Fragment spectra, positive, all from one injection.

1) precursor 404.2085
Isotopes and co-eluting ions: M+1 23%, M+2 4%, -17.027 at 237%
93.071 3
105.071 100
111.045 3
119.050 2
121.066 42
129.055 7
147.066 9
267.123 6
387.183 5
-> Likely formula C22H26O6 ([M+NH4]+, ion C22H30NO6+). Elutes at 1.1 min. CE 25.
Assigned peaks: 387.183 C22H27O6+ (loss of NH3); 147.066 C6H11O4+; 129.055 C6H9O3+; 121.066 C8H9O+; 105.071 C8H9+
Possible structures for C22H26O6 [M+NH4]+ (probability): Cc1ccc(C2OC3COC(c4ccc(C)cc4)OC3C(C(O)CO)O2)cc1: 0.47; Cc1ccc(C2OCC(C(O)C(O)C3COC(c4ccc(C)cc4)O3)O2)cc1: 0.09; Cc1ccccc1C1OC2COC(c3ccccc3C)OC2C(C(O)CO)O1: 0.04; Cc1ccc(C2OCC(C3OC(c4ccc(C)cc4)OC3C(O)CO)O2)cc1: 0.03; something else: 0.37

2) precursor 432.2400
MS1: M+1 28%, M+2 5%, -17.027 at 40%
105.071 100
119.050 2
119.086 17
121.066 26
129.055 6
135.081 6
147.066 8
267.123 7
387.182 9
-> Likely formula C24H30O6 ([M+NH4]+, ion C24H34NO6+). Elutes at 1.1 min. CE 25.
Assigned peaks: 147.066 C6H11O4+; 135.081 C9H11O+; 129.055 C6H9O3+; 121.066 C8H9O+; 119.086 C9H11+; 105.071 C8H9+

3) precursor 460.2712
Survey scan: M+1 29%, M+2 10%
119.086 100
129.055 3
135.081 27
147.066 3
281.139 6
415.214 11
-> Formula only (level 4): ion C26H38NO6+; adduct uncertain. Elutes at 1.2 min. CE 25.
Assigned peaks: 415.214 C24H31O6+ (loss of C2H7N); 135.081 C9H11O+; 119.086 C9H11+

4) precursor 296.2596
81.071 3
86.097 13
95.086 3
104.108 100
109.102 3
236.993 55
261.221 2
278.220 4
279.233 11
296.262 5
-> Ion formula C18H34NO2+; adduct and structure open. Elutes at 1.4 min. CE 25.

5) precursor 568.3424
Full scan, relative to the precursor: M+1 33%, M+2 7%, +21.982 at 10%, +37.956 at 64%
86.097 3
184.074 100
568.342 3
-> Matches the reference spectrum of LPC 22:6: C30H50NO7P, ion [M+H]+. (lysophosphatidylcholine). Elutes at 1.5 min. CE 25.
Assigned peaks: 568.342 C30H51NO7P+ precursor; 184.074 C5H15NO4P+; 86.097 C5H12N+

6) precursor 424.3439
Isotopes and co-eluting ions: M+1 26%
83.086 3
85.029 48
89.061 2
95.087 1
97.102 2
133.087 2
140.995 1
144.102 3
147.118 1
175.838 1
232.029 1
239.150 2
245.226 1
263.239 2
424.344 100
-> Ion formula C25H46NO4+; adduct and structure open. Likely class: Fatty Acyls. Elutes at 1.7 min. CE 25.
Assigned peaks: 424.344 C25H46NO4+ precursor; 144.102 C7H14NO2+; 97.102 C7H13+; 85.029 C4H5O2+; 83.086 C6H11+

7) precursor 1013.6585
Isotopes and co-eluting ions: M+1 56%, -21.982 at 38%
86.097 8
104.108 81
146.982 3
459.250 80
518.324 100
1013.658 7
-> Ion formula C48H100N2NaO14P2+; adduct and structure open. Likely class: Glycerophospholipids. Elutes at 2.0 min. CE 25.
Assigned peaks: 1013.658 C48H100N2NaO14P2+ precursor; 104.108 C5H14NO+; 86.097 C5H12N+

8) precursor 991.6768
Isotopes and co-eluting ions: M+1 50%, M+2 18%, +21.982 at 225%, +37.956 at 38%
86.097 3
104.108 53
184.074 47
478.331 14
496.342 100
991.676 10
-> Ion formula C48H101N2O14P2+; adduct and structure open. Likely class: Glycerophospholipids. Elutes at 2.1 min. CE 25.
Assigned peaks: 991.676 C48H101N2O14P2+ precursor; 184.074 C5H15NO4P+; 104.108 C5H14NO+

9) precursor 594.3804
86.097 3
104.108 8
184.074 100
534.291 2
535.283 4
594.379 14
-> Lipid PC 21:1;O (C29H56NO9P, [M+H]+), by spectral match. Compound class: phosphatidylcholine. Elutes at 2.1 min. CE 25.
Assigned peaks: 594.379 C29H57NO9P+ precursor; 184.074 C5H15NO4P+; 104.108 C5H14NO+

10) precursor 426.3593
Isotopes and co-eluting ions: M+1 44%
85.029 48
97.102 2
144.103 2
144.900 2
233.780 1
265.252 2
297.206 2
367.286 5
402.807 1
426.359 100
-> Level 3: CAR 18:1 | C25H47NO4 | [M+H]+. The chain is known only by its carbons and double bonds. Elutes at 2.1 min. CE 25.
Assigned peaks: 426.359 C25H48NO4+ precursor; 367.286 C22H39O4+ (loss of C3H9N); 144.103 C7H14NO2+; 85.029 C4H5O2+

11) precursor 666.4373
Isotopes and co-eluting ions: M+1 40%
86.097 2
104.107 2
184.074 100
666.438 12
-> Ion formula C33H65NO10P+; adduct and structure open. Likely class: Glycerophospholipids. Elutes at 2.3 min. CE 25.
Assigned peaks: 666.438 C33H65NO10P+ precursor; 184.074 C5H15NO4P+

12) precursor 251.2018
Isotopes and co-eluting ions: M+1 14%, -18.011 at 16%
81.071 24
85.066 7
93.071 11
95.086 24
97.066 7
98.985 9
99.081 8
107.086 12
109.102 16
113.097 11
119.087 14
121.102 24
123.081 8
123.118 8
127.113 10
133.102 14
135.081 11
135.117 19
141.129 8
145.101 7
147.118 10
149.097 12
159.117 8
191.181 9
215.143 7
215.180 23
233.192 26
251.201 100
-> Formula C16H26O2, ion [M+H]+. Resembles Sclareolide (C1CC2(C)OC(=O)CC2C2(C)CCCC(C)(C)C12) but not peak for peak; possibly an isomer. (Organoheterocyclic compounds / Naphthofurans). Elutes at 2.4 min. CE 25.
Assigned peaks: 251.201 C16H27O2+ precursor; 233.192 C16H25O+ (loss of H2O); 191.181 C14H23+ (loss of C2H4O2); 149.097 C10H13O+; 147.118 C11H15+; 135.117 C10H15+; 133.102 C10H13+; 123.118 C9H15+; 123.081 C8H11O+; 121.102 C9H13+; 119.087 C9H11+; 109.102 C8H13+; 107.086 C8H11+; 97.066 C6H9O+; 95.086 C7H11+; 93.071 C7H9+; 85.066 C5H9O+; 81.071 C6H9+

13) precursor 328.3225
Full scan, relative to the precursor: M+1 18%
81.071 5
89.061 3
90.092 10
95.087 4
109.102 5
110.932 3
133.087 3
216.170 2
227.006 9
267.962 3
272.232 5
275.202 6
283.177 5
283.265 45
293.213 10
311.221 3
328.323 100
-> Ion formula C20H42NO2+; adduct and structure open. Elutes at 2.6 min. CE 25.
Assigned peaks: 328.323 C20H42NO2+ precursor; 283.265 C18H35O2+ (loss of C2H7N); 109.102 C8H13+; 95.087 C7H11+; 90.092 C4H12NO+; 81.071 C6H9+
Possible structures for C20H41NO2 [M+H]+ (probability): 2-(dimethylamino)ethyl hexadecanoate, CCCCCCCCCCCCCCCC(=O)OCCN(C)C: 0.25; 1-(dimethylamino)ethyl hexadecanoate, CCCCCCCCCCCCCCCC(=O)OC(C)N(C)C: 0.07; N-ethyl-N-(2-hydroxyethyl)hexadecanamide, CCCCCCCCCCCCCCCC(=O)N(CC)CCO: 0.06; something else: 0.62

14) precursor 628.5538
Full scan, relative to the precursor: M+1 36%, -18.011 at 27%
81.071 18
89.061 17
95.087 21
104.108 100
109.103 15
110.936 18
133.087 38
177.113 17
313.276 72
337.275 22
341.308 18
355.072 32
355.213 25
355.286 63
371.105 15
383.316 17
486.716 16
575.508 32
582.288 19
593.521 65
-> Ion formula C37H74NO6+; adduct and structure open. Likely class: Glycerolipids. Elutes at 3.0 min. CE 25.
Assigned peaks: 575.508 C37H67O4+ (loss of 2 H2O + NH3); 355.286 C21H39O4+; 341.308 C21H41O3+; 337.275 C21H37O3+; 313.276 C19H37O3+; 109.103 C8H13+; 95.087 C7H11+; 81.071 C6H9+

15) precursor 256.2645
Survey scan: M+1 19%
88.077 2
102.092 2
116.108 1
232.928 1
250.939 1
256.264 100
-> Ion formula C16H34NO+; adduct and structure open. Likely class: Fatty Acyls. Elutes at 3.0 min. CE 25.
Assigned peaks: 256.264 C16H34NO+ precursor; 116.108 C6H14NO+; 102.092 C5H12NO+; 88.077 C4H10NO+

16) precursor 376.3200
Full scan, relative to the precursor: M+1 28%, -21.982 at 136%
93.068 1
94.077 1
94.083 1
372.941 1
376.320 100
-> Ion formula C22H43NNaO2+; adduct and structure open. This ion alone may not settle the call. Elutes at 3.0 min. CE 25.

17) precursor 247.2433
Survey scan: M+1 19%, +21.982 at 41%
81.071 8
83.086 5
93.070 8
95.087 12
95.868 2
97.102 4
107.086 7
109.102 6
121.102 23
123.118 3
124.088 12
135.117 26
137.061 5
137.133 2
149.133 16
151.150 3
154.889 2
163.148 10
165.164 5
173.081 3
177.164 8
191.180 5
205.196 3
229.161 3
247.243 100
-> Ion formula C18H31+; adduct and structure open. Possibly formed in the source. Elutes at 3.2 min. CE 25.
Assigned peaks: 247.243 C18H31+ precursor; 205.196 C15H25+ (loss of C3H6); 151.150 C11H19+ (loss of C7H12); 149.133 C11H17+ (loss of C7H14); 137.133 C10H17+; 135.117 C10H15+; 123.118 C9H15+; 121.102 C9H13+; 109.102 C8H13+; 107.086 C8H11+; 97.102 C7H13+; 95.087 C7H11+; 93.070 C7H9+; 83.086 C6H11+; 81.071 C6H9+

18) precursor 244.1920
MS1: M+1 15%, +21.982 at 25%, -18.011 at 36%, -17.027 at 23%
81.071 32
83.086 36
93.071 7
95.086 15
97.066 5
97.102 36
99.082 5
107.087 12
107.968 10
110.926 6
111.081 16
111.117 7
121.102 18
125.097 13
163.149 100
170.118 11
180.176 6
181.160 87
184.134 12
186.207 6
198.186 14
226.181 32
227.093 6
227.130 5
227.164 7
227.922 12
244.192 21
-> Ion formula C13H26NO3+; adduct and structure open. Elutes at 3.6 min. CE 25.
Assigned peaks: 244.192 C13H26NO3+ precursor; 184.134 C10H18NO2+ (loss of C3H8O); 181.160 C12H21O+ (loss of CH5NO2); 180.176 C12H22N+ (loss of CH2O2 + H2O); 170.118 C9H16NO2+ (loss of C4H10O); 163.149 C12H19+ (loss of CH7NO3); 125.097 C8H13O+; 121.102 C9H13+; 111.117 C8H15+; 111.081 C7H11O+; 107.087 C8H11+; 99.082 C6H11O+; 97.102 C7H13+; 97.066 C6H9O+; 95.086 C7H11+; 93.071 C7H9+; 83.086 C6H11+; 81.071 C6H9+

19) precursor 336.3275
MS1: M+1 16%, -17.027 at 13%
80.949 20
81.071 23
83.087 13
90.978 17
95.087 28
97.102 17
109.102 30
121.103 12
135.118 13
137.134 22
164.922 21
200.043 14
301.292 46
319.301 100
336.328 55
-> Ion formula C22H42NO+; adduct and structure open. Elutes at 4.9 min. CE 25.
Assigned peaks: 336.328 C22H42NO+ precursor; 319.301 C22H39O+ (loss of NH3); 301.292 C22H37+ (loss of H2O + NH3); 137.134 C10H17+; 135.118 C10H15+; 121.103 C9H13+; 109.102 C8H13+; 97.102 C7H13+; 95.087 C7H11+; 83.087 C6H11+; 81.071 C6H9+

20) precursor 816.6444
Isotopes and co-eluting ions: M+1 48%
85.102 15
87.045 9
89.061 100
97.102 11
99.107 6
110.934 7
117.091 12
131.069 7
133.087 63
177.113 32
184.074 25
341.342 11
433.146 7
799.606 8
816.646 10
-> Likely formula C42H86O13 ([M+NH4]+, ion C42H90NO13+). Likely class: Organooxygen compounds. Elutes at 5.4 min. CE 25.
Assigned peaks: 816.646 C42H90NO13+ precursor; 184.074 C9H12O4+•; 133.087 C6H13O3+; 117.091 C6H13O2+; 97.102 C7H13+; 89.061 C4H9O2+; 87.045 C4H7O2+; 85.102 C6H13+
Possible structures for C42H86O13 [M+NH4]+ (probability): CCCCCCCCCCCCCCCCCCOCCOCCOCCOCCOCCOCCOCCOCCOCCOCCOCCOCCO: 0.30; something else: 0.70

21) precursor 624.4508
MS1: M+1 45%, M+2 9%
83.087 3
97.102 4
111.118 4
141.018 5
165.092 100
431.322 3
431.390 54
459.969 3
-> Likely formula C35H58O8 ([M+NH4]+, ion C35H62NO8+). Likely class: Prenol lipids. Elutes at 6.1 min. CE 25.
Assigned peaks: 165.092 C10H13O2+; 111.118 C8H15+; 97.102 C7H13+
Possible structures for C35H58O8 [M+NH4]+ (probability): Cc1c(C)c2c(c(C)c1OC1OC(C(=O)O)C(O)C(O)C1O)CCC(C)(CCCC(C)CCCC(C)CCCC(C)C)O2 (in silico): 0.21; something else: 0.79

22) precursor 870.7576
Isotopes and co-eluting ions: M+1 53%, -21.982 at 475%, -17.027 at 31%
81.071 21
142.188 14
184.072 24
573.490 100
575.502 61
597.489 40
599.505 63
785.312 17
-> Ion formula C53H101NNaO6+; adduct and structure open. This ion alone may not settle the call. Elutes at 7.1 min. CE 25.
Assigned peaks: 599.505 C37H68NaO4+; 597.489 C37H66NaO4+; 573.490 C35H66NaO4+; 81.071 C6H9+

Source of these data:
Organism: Mus musculus
Mass spectrometer: Thermo Q Exactive Plus Orbitrap
This injection: time: 16 weeks; treatment: normal diet; material: liver; genotype: wild type; method: positive mode, reversed phase C18
Study: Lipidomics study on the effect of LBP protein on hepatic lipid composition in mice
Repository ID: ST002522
